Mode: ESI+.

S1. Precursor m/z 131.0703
131.0705[16] precursor
113.0597[62] C6H9O2+ (H2O lost)
103.0543[48]
95.0492[73] C6H7O+ (2 H2O lost)
91.0542[18]
89.0598[38] C4H9O2+ (C2H2O lost)
86.0964[19]
86.0598[23]
85.0841[19]
85.0648[28] C5H9O+ (CH2O2 lost)
85.0477[46]
85.0284[34] C4H5O2+ (C2H6O lost)
84.9597[20]
84.0444[20]
71.0492[39] C4H7O+ (C2H4O2 lost)
69.0700[23] C5H9+ (CH2O3 lost)
69.0336[36] C4H5O+ (C2H6O2 lost)
67.0544[100] C5H7+ (CH2O2 + H2O lost)
59.0494[13] C3H7O+ (C3H4O2 lost)
57.0702[50] C4H9+ (C2H2O3 lost)
57.0338[26] C3H5O+ (C3H6O2 lost)
55.0546[16] C4H7+ (C2H4O3 lost)
Interpretation: Level 4: C6H10O3 | [M+H]+. Eluted at 0.0 min.

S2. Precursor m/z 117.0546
117.0549[28] precursor
115.0544[21]
100.0759[8]
99.0441[65] C5H7O2+ (H2O lost)
91.0543[9]
89.0597[100] C4H9O2+ (CO lost)
87.0439[19] C4H7O2+ (CH2O lost)
81.0701[12]
75.0441[42] C3H7O2+ (C2H2O lost)
73.0285[22] C3H5O2+ (C2H4O lost)
72.0809[41]
72.0445[58]
71.0686[14]
71.0492[99] C4H7O+ (CH2O2 lost)
69.0700[22]
69.0336[40] C4H5O+ (CH4O2 lost)
59.0494[11] C3H7O+ (C2H2O2 lost)
57.0702[14]
57.0338[45] C3H5O+ (C2H4O2 lost)
55.0546[33] C4H7+ (CH2O3 lost)
53.0390[9] C4H5+ (CH2O2 + H2O lost)
53.0026[10] C3HO+ (C2H8O2 lost)
Interpretation: C5H9O3+; most likely C5H8O3 as [M+H]+. No structure assigned. Confidence 0.92. Eluted at 0.1 min.
Ranked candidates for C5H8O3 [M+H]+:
  2-(hydroxymethyl)-2,3-dihydrofuran-3-ol, OCC1OC=CC1O, p=0.08
  3,7-dioxabicyclo[4.1.0]heptan-5-ol, OC1COCC2OC12, p=0.04
  other, p=0.88

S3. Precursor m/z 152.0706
152.0700[100] precursor
135.0441[6] C8H7O2+ (NH3 lost)
134.0602[28] C8H8NO+ (H2O lost)
124.1122[4]
124.0863[6]
124.0758[38] C7H10NO+ (CO lost)
124.0393[9] C6H6NO2+ (C2H4 lost)
124.0216[8]
110.0601[37] C6H8NO+ (C2H2O lost)
109.0650[4] C7H9O+ (HNCO lost)
107.0492[34] C7H7O+ (CH3NO lost)
106.0652[20] C7H8N+ (CH2O2 lost)
96.0887[4]
96.0808[9] C6H10N+ (C2O2 lost)
96.0444[12] C5H6NO+ (C3H4O lost)
92.0495[7] C6H6N+ (C2H4O2 lost)
82.0653[10] C5H8N+ (C3H2O2 lost)
81.0699[8] C6H9+ (C2HNO2 lost)
81.0336[4] C5H5O+ (C3H5NO lost)
80.0495[7] C5H6N+ (C3H4O2 lost)
79.0543[12] C6H7+ (C2H3NO2 lost)
67.0544[5] C5H7+ (C3H3NO2 lost)
Interpretation: Ion formula C8H10NO2+; adduct and structure open. Confidence 0.99. Eluted at 0.1 min.

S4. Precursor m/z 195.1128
195.1130[100] precursor
180.0932[3]
167.1178[6] C9H15N2O+ (CO lost)
167.0816[4] C8H11N2O2+ (C2H4 lost)
151.0614[9]
150.0912[4] C9H12NO+ (CH3NO lost)
149.0959[3]
125.0709[5] C6H9N2O+ (C4H6O lost)
121.1014[5] C9H13+ (CH2N2O2 lost)
107.0856[5] C8H11+ (C2H4N2O2 lost)
98.0601[25] C5H8NO+ (C5H7NO lost)
95.0855[5] C7H11+ (C3H4N2O2 lost)
93.0699[6] C7H9+ (C3H6N2O2 lost)
84.0444[3] C4H6NO+ (C6H9NO lost)
83.0491[3] C5H7O+ (C5H8N2O lost)
81.0699[5] C6H9+ (C4H6N2O2 lost)
81.0336[3] C5H5O+ (C5H10N2O lost)
79.0543[5] C6H7+ (C4H8N2O2 lost)
70.0652[52] C4H8N+ (C6H7NO2 lost)
69.0700[4] C5H9+ (C5H6N2O2 lost)
67.0544[5] C5H7+ (C5H8N2O2 lost)
55.0546[4] C4H7+ (C6H8N2O2 lost)
Interpretation: Ion formula C10H15N2O2+; adduct and structure open. Confidence 0.97. Eluted at 0.1 min.
Ranked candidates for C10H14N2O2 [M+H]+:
  O=C1C2CCCN2C(=O)C2CCCN12, p=0.44
  C=CCC1NC(=O)C2CCCN2C1=O, p=0.14
  other, p=0.42

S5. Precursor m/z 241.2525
130.0864[20]
121.1013[11]
111.1168[24] C8H15+ (C8H18O lost)
109.1011[13] C8H13+ (C8H20O lost)
107.0857[10]
107.0491[14]
105.0696[10]
97.1012[58] C7H13+ (C9H20O lost)
95.0856[20] C7H11+ (C9H22O lost)
93.0699[12]
85.1012[11] C6H13+ (C10H20O lost)
84.0808[9]
84.0444[42]
83.0855[66] C6H11+ (C10H22O lost)
81.0700[24] C6H9+ (C10H24O lost)
79.0544[11]
74.0238[8]
71.0856[22] C5H11+ (C11H22O lost)
69.0700[100] C5H9+ (C11H24O lost)
67.0543[18] C5H7+ (C11H26O lost)
57.0702[51] C4H9+ (C12H24O lost)
55.0546[69] C4H7+ (C12H26O lost)
Interpretation: Ion formula C16H33O+; adduct and structure open. Confidence 1.00. Eluted at 0.1 min.

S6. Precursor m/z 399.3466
255.1950[38] C15H27O3+ (C9H20O lost)
147.0651[41] C6H11O4+
129.0546[100] C6H9O3+
111.0441[98] C6H7O2+
101.0598[88] C5H9O2+
95.0856[3]
85.1012[52] C6H13+
83.0492[23] C5H7O+
81.0700[4] C6H9+
71.0856[98] C5H11+
59.0495[4]
57.0702[61] C4H9+
55.0546[32] C4H7+
Interpretation: Ion formula C24H47O4+; adduct and structure open. Confidence 1.00. Eluted at 0.1 min.

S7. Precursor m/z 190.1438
190.1438[61] precursor
172.1332[89] C9H18NO2+ (H2O lost)
172.0745[29]
172.0390[21]
162.0913[40]
162.0547[44]
145.0636[18]
144.0804[35]
134.0599[20]
130.1228[100] C7H16NO+ (C2H4O2 lost)
120.0808[65] C8H10N+ (CH10O3 lost)
119.0856[18] C9H11+ (H9NO3 lost)
117.9595[17]
117.0699[17]
112.1121[61] C7H14N+ (C2H6O3 lost)
105.0699[47] C8H9+ (CH11NO3 lost)
100.0754[16] C5H10NO+ (C4H10O2 lost)
95.0856[26] C7H11+ (C2H9NO3 lost)
91.0543[49] C7H7+ (C2H13NO3 lost)
88.0394[32] C3H6NO2+ (C6H14O lost)
81.0334[19] C5H5O+ (C4H15NO2 lost)
72.0808[20] C4H10N+ (C5H10O3 lost)
Interpretation: Ion formula C9H20NO3+; adduct and structure open. Confidence 0.92. Eluted at 0.1 min.

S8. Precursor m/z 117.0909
117.0909[28] precursor
115.0543[15]
100.0393[9]
99.0441[51]
91.0543[8]
89.0597[100] C4H9O2+ (C2H4 lost)
87.0442[15] C4H7O2+ (C2H6 lost)
81.0699[14] C6H9+ (2 H2O lost)
81.0334[7]
75.0441[40] C3H7O2+ (C3H6 lost)
73.0285[16] C3H5O2+ (C3H8 lost)
72.0808[27]
72.0444[50]
71.0685[10]
71.0492[74] C4H7O+ (C2H6O lost)
69.0699[18] C5H9+ (CH4O2 lost)
69.0336[42] C4H5O+ (C2H8O lost)
59.0493[11] C3H7O+ (C3H6O lost)
57.0702[16] C4H9+ (C2H4O2 lost)
57.0338[33] C3H5O+ (C3H8O lost)
55.0546[30] C4H7+ (C2H6O2 lost)
53.0388[7] C4H5+ (C2H8O2 lost)
Interpretation: C6H13O2+; most likely C6H12O2 as [M+H]+. No structure assigned. Confidence 0.94. Eluted at 0.1 min.
Ranked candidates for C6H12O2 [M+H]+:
  hexanoate, CCCCCC(=O)O, p=0.36
  2-Methylvaleric Acid, CCCC(C)C(=O)O, p=0.11
  4-Methylvaleric acid, CC(C)CCC(=O)O, p=0.05
  2-ethylbutyric acid, CCC(CC)C(=O)O, p=0.04
  other, p=0.44

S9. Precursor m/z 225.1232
225.1244[100] precursor
197.1284[52] C10H17N2O2+ (CO lost)
151.0615[62]
147.0807[18] C10H11O+ (CH6N2O2 lost)
109.1013[45] C8H13+ (C3H4N2O3 lost)
105.0699[27] C8H9+ (C3H8N2O3 lost)
100.1122[49] C6H14N+ (C5H3NO3 lost)
95.0855[95] C7H11+ (C4H6N2O3 lost)
91.0542[21] C7H7+ (C4H10N2O3 lost)
86.0965[75] C5H12N+ (C6H5NO3 lost)
86.0599[19] C4H8NO+ (C7H9NO2 lost)
84.0444[77] C4H6NO+ (C7H11NO2 lost)
83.0854[40] C6H11+ (C5H6N2O3 lost)
81.0700[85] C6H9+ (C5H8N2O3 lost)
79.0543[23] C6H7+ (C5H10N2O3 lost)
71.0857[27] C5H11+ (C6H6N2O3 lost)
70.0652[32] C4H8N+ (C7H9NO3 lost)
69.0700[57] C5H9+ (C6H8N2O3 lost)
67.0544[57] C5H7+ (C6H10N2O3 lost)
61.0399[22]
57.0702[55] C4H9+ (C7H8N2O3 lost)
55.0546[38] C4H7+ (C7H10N2O3 lost)
Interpretation: Ion formula C11H17N2O3+; adduct and structure open. Confidence 0.95. Eluted at 0.1 min.

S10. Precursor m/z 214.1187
214.1226[37]
197.0923[32] C9H13N2O3+ (NH3 lost)
169.0970[100] C8H13N2O2+ (CH3NO lost)
168.1012[24]
141.1022[49] C7H13N2O+ (C2H3NO2 lost)
141.0004[18]
127.0863[18] C6H11N2O+ (C3H5NO2 lost)
113.9636[17]
112.0757[20] C6H10NO+ (C3H6N2O2 lost)
100.0392[16] C4H6NO2+ (C5H10N2O lost)
98.0600[24] C5H8NO+ (C4H8N2O2 lost)
95.0493[17] C6H7O+ (C3H9N3O2 lost)
89.0790[20]
88.0757[40] C4H10NO+ (C5H6N2O2 lost)
86.0600[19] C4H8NO+ (C5H8N2O2 lost)
84.0444[33] C4H6NO+ (C5H10N2O2 lost)
81.0699[19] C6H9+ (C3H7N3O3 lost)
72.0809[39] C4H10N+ (C5H6N2O3 lost)
70.0652[48] C4H8N+ (C5H8N2O3 lost)
69.0700[35] C5H9+ (C4H7N3O3 lost)
57.0702[31] C4H9+ (C5H7N3O3 lost)
55.0546[25] C4H7+ (C5H9N3O3 lost)
Interpretation: Ion formula C9H16N3O3+; adduct and structure open. Confidence 0.98. Eluted at 0.1 min.

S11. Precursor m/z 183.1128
183.1133[100] precursor
155.1174[18] C8H15N2O+ (CO lost)
155.0813[30] C7H11N2O2+ (C2H4 lost)
138.0913[18] C8H12NO+ (CH3NO lost)
138.0549[16] C7H8NO2+ (C2H7N lost)
123.0441[14] C7H7O2+ (C2H8N2 lost)
112.0757[12] C6H10NO+ (C3H5NO lost)
110.0600[16] C6H8NO+ (C3H7NO lost)
109.1013[18] C8H13+ (CH2N2O2 lost)
105.0335[31] C7H5O+ (C2H10N2O lost)
95.0855[43] C7H11+ (C2H4N2O2 lost)
95.0491[19] C6H7O+ (C3H8N2O lost)
93.0699[12] C7H9+ (C2H6N2O2 lost)
84.0808[13] C5H10N+ (C4H5NO2 lost)
84.0444[54] C4H6NO+ (C5H9NO lost)
81.0699[38] C6H9+ (C3H6N2O2 lost)
72.0808[46] C4H10N+ (C5H5NO2 lost)
70.0652[35] C4H8N+ (C5H7NO2 lost)
69.0699[13] C5H9+ (C4H6N2O2 lost)
67.0544[32] C5H7+ (C4H8N2O2 lost)
57.0702[22] C4H9+ (C5H6N2O2 lost)
55.0546[18] C4H7+ (C5H8N2O2 lost)
Interpretation: Ion formula C9H15N2O2+; adduct and structure open. Confidence 0.94. Eluted at 0.2 min.

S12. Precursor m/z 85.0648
85.0648[69] precursor
67.0544[76] C5H7+ (H2O lost)
65.0387[8]
57.0702[40] C4H9+ (CO lost)
57.0338[100] C3H5O+ (C2H4 lost)
55.0546[4] C4H7+ (CH2O lost)
55.0182[6] C3H3O+ (C2H6 lost)
53.0025[6]
Interpretation: Ion formula C5H9O+; adduct and structure open. May be an in-source fragment. Confidence 0.98. Eluted at 0.2 min.

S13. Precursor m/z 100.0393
100.0394[58] precursor
83.0855[4]
83.0492[4]
83.0128[5] C4H3O2+ (NH3 lost)
82.0652[3]
82.0288[10] C4H4NO+ (H2O lost)
72.0808[3]
72.0445[100] C3H6NO+ (CO lost)
56.0498[7] C3H6N+ (CO2 lost)
55.0546[7]
55.0182[13] C3H3O+ (CH3NO lost)
Interpretation: Ion formula C4H6NO2+; adduct and structure open. Confidence 1.00. Eluted at 0.2 min.

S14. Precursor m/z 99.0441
99.0441[100] precursor
97.0076[16]
82.0288[8]
81.0699[36]
81.0335[13] C5H5O+ (H2O lost)
80.9929[4]
80.9451[12]
79.0543[9]
78.9971[11]
71.0603[9]
71.0492[67] C4H7O+ (CO lost)
69.0336[10] C4H5O+ (CH2O lost)
62.9292[2]
60.9867[5]
57.0338[14] C3H5O+ (C2H2O lost)
56.0498[2]
55.0546[8] C4H7+ (CO2 lost)
55.0182[4] C3H3O+ (C2H4O lost)
53.0390[18] C4H5+ (CH2O2 lost)
Interpretation: Ion formula C5H7O2+; adduct and structure open. Confidence 0.98. Eluted at 0.2 min.

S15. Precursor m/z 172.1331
172.1331[10] precursor
130.1227[100] C7H16NO+ (C2H2O lost)
126.0914[5]
113.0960[4] C7H13O+ (C2H5NO lost)
112.1121[26] C7H14N+ (C2H4O2 lost)
109.1012[4]
95.0855[43] C7H11+ (C2H7NO2 lost)
93.0699[4] C7H9+ (C2H9NO2 lost)
88.0393[14]
71.0492[8] C4H7O+ (C5H11NO lost)
70.0652[4] C4H8N+ (C5H10O2 lost)
69.0700[7] C5H9+ (C4H9NO2 lost)
67.0544[8] C5H7+ (C4H11NO2 lost)
56.0498[5] C3H6N+ (C6H12O2 lost)
55.0545[3] C4H7+ (C5H11NO2 lost)
Interpretation: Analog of Icaridin (CCC(C)OC(=O)N1CCCCC1CCO); mass difference -58.0419, -C3H6O. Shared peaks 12, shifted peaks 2. Likely C9H17NO2, observed as [M+H]+. The formula is firmer than the structure. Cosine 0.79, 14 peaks. Eluted at 0.3 min.

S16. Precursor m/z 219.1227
191.0594[4]
120.0807[4]
113.0597[100] C6H9O2+ (C4H10O3 lost)
69.0336[16] C4H5O+ (C6H14O4 lost)
56.9651[4]
Interpretation: C10H19O5+; most likely C10H18O5 as [M+H]+. No structure assigned. Confidence 0.97. Eluted at 0.3 min.

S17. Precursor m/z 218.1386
218.1382[39] precursor
200.1284[6] C10H18NO3+ (H2O lost)
189.1125[8] C9H17O4+ (CH3N lost)
183.1016[10] C10H15O3+ (H2O + NH3 lost)
182.1176[21] C10H16NO2+ (2 H2O lost)
172.1331[14] C9H18NO2+ (CH2O2 lost)
171.1018[5] C9H15O3+ (CH5NO lost)
165.0910[6] C10H13O2+ (2 H2O + NH3 lost)
158.1176[100] C8H16NO2+ (C2H4O2 lost)
154.1225[10] C9H16NO+ (CH2O2 + H2O lost)
140.1069[6] C8H14NO+ (C2H6O3 lost)
125.0962[8] C8H13O+ (C2H7NO3 lost)
113.0596[5] C6H9O2+ (C4H11NO2 lost)
112.1121[21] C7H14N+ (C3H6O4 lost)
104.0343[11] C3H6NO3+ (C7H14O lost)
97.1011[11] C7H13+ (C3H7NO4 lost)
95.0857[9] C7H11+ (C3H9NO4 lost)
88.0393[5] C3H6NO2+ (C7H14O2 lost)
81.0699[6] C6H9+ (C4H11NO4 lost)
67.0543[6] C5H7+ (C5H13NO4 lost)
60.0447[12] C2H6NO+ (C8H14O3 lost)
55.0545[9] C4H7+ (C6H13NO4 lost)
Interpretation: Ion formula C10H20NO4+; adduct and structure open. Confidence 1.00. Eluted at 0.4 min.

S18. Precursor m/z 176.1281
158.0596[10]
148.0749[12]
141.0910[100] C8H13O2+ (H2O + NH3 lost)
140.1434[6]
130.0652[24]
123.0804[19] C8H11O+ (2 H2O + NH3 lost)
120.0810[10]
118.9538[7]
117.9797[10]
116.9719[18]
115.9637[9]
114.9563[18]
114.0630[15]
113.0598[6] C6H9O2+ (C2H9NO lost)
105.0700[8] C8H9+ (H9NO3 lost)
97.0648[81] C6H9O+ (C2H9NO2 lost)
95.0856[19] C7H11+ (CH7NO3 lost)
84.9598[13]
81.0699[20] C6H9+ (C2H9NO3 lost)
58.0654[6] C3H8N+ (C5H10O3 lost)
55.0545[6] C4H7+ (C4H11NO3 lost)
55.0181[6] C3H3O+ (C5H15NO2 lost)
Interpretation: Ion formula C8H18NO3+; adduct and structure open. Confidence 0.98. Eluted at 0.4 min.

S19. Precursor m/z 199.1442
199.1440[39] precursor
181.1339[50] C10H17N2O+ (H2O lost)
154.0862[17] C8H12NO2+ (C2H7N lost)
144.9974[20]
130.9819[16]
114.0914[27] C6H12NO+ (C4H7NO lost)
107.0854[15] C8H11+ (C2H8N2O2 lost)
100.0758[33] C5H10NO+ (C5H9NO lost)
95.0856[15] C7H11+ (C3H8N2O2 lost)
93.0699[24] C7H9+ (C3H10N2O2 lost)
86.0965[38] C5H12N+ (C5H7NO2 lost)
83.0855[20] C6H11+ (C4H8N2O2 lost)
83.0604[30] C4H7N2+ (C6H12O2 lost)
81.0699[17] C6H9+ (C4H10N2O2 lost)
79.0543[16] C6H7+ (C4H12N2O2 lost)
74.0965[100] C4H12N+ (C6H7NO2 lost)
72.0809[18] C4H10N+ (C6H9NO2 lost)
72.0444[20] C3H6NO+ (C7H13NO lost)
70.0651[15] C4H8N+ (C6H11NO2 lost)
69.0700[23] C5H9+ (C5H10N2O2 lost)
67.0545[15] C5H7+ (C5H12N2O2 lost)
55.0546[26] C4H7+ (C6H12N2O2 lost)
Interpretation: Best ion formula, uncertain: C10H19N2O2+. Confidence 0.86. Eluted at 0.5 min.

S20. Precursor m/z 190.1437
190.1436[30] precursor
173.0812[4]
172.1332[42] C9H18NO2+ (H2O lost)
155.1065[4] C9H15O2+ (H2O + NH3 lost)
154.1226[7] C9H16NO+ (2 H2O lost)
137.0962[8] C9H13O+ (2 H2O + NH3 lost)
137.0597[5]
130.1227[100] C7H16NO+ (C2H4O2 lost)
126.1278[10] C8H16N+ (CH2O2 + H2O lost)
119.0856[4] C9H11+ (H9NO3 lost)
113.0961[4]
112.1121[74] C7H14N+ (C2H6O3 lost)
109.1012[9] C8H13+ (CH7NO3 lost)
95.0856[51] C7H11+ (C2H9NO3 lost)
93.0699[5] C7H9+ (C2H11NO3 lost)
88.0393[27] C3H6NO2+ (C6H14O lost)
72.0808[5] C4H10N+ (C5H10O3 lost)
71.0492[5] C4H7O+ (C5H13NO2 lost)
70.0652[7] C4H8N+ (C5H12O3 lost)
69.0700[9] C5H9+ (C4H11NO3 lost)
67.0544[9] C5H7+ (C4H13NO3 lost)
56.0498[6] C3H6N+ (C6H14O3 lost)
Interpretation: Ion formula C9H20NO3+; adduct and structure open. Class: Carboxylic acids and derivatives. Confidence 1.00. Eluted at 0.5 min.

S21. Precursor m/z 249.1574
249.1611[4]
193.1225[18] C12H17O2+ (H5N2Na lost)
192.9105[6]
174.9001[6]
137.0600[5] C8H9O2+ (C4H13N2Na lost)
136.0734[100] C6H11NNaO+ (C6H11NO lost)
105.0333[3]
95.0856[4] C7H11+ (C5H11N2NaO2 lost)
84.9597[17]
81.0697[3]
57.0702[11] C4H9+ (C8H13N2NaO2 lost)
56.9649[4]
Interpretation: Ion formula C12H22N2NaO2+; adduct and structure open. Confidence 0.95. Eluted at 0.5 min.

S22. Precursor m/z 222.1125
222.1125[48] precursor
204.1389[18]
204.1025[28] C12H14NO2+ (H2O lost)
204.0649[51]
177.0777[59] C10H11NO2+•
176.1069[29] C11H14NO+ (CH2O2 lost)
176.0700[32] C10H10NO2+ (C2H6O lost)
162.0550[19] C9H8NO2+ (C3H8O lost)
158.0600[56] C10H8NO+ (C2H8O2 lost)
151.0615[24]
149.9612[48]
138.0549[24] C7H8NO2+ (C5H8O lost)
120.0809[28] C8H10N+ (C4H6O3 lost)
105.9350[33]
105.0699[25] C8H9+ (C4H7NO3 lost)
94.0651[19] C6H8N+ (C6H8O3 lost)
91.0542[20] C7H7+ (C5H9NO3 lost)
90.0914[28] C4H12NO+ (C8H4O2 lost)
82.0651[18] C5H8N+ (C7H8O3 lost)
72.9372[21]
72.0808[100] C4H10N+ (C8H6O3 lost)
55.9347[38]
Interpretation: Ion formula C12H16NO3+; adduct and structure open. Confidence 0.97. Eluted at 0.5 min.

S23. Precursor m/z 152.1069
152.1069[100] precursor
135.1015[2]
134.0605[3]
124.0758[7] C7H10NO+ (C2H4 lost)
122.0600[1] C7H8NO+ (C2H6 lost)
110.0601[4] C6H8NO+ (C3H6 lost)
109.0523[17] C6H7NO+•
107.0491[3] C7H7O+ (C2H7N lost)
106.0652[4] C7H8N+ (C2H6O lost)
105.9643[2]
104.9634[1]
96.0808[1] C6H10N+ (C3H4O lost)
96.0444[2] C5H6NO+ (C4H8 lost)
91.9482[1]
90.9476[1]
89.0597[2]
82.0651[1] C5H8N+ (C4H6O lost)
81.0335[1] C5H5O+ (C4H9N lost)
79.0544[1] C6H7+ (C3H7NO lost)
73.0649[5] C4H9O+ (C5H5N lost)
72.9372[1]
59.0494[5] C3H7O+ (C6H7N lost)
Interpretation: C9H14NO+; most likely C9H13NO as [M+H]+. No structure assigned. Confidence 0.95. Eluted at 0.5 min.

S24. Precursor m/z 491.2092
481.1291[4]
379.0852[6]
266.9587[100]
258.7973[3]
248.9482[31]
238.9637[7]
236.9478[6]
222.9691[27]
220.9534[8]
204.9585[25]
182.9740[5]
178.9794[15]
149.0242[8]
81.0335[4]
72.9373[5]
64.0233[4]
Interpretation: Not annotated. Eluted at 0.5 min.

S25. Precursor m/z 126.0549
126.0550[100] precursor
109.0397[2]
109.0286[2] C6H5O2+ (NH3 lost)
108.0809[2]
108.0445[9] C6H6NO+ (H2O lost)
98.0963[1]
98.0601[9] C5H8NO+ (CO lost)
84.9597[4]
84.0807[2]
84.0444[10] C4H6NO+ (C2H2O lost)
82.0652[3] C5H8N+ (CO2 lost)
81.0698[1]
81.0447[2]
81.0336[5] C5H5O+ (CH3NO lost)
80.9397[2]
80.0495[14] C5H6N+ (CH2O2 lost)
70.0652[4] C4H8N+ (C2O2 lost)
68.0495[1] C4H6N+ (C2H2O2 lost)
62.9293[2]
56.0498[3] C3H6N+ (C3H2O2 lost)
55.0546[3] C4H7+ (C2HNO2 lost)
53.0388[2] C4H5+ (C2H3NO2 lost)
Interpretation: Ion formula C6H8NO2+; adduct and structure open. Confidence 1.00. Eluted at 0.6 min.

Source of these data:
Acquired on: Q Exactive
Method: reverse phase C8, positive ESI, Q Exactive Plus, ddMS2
Run type: blank
Study: Mice GIMap Large-Intestine Positive
Accession: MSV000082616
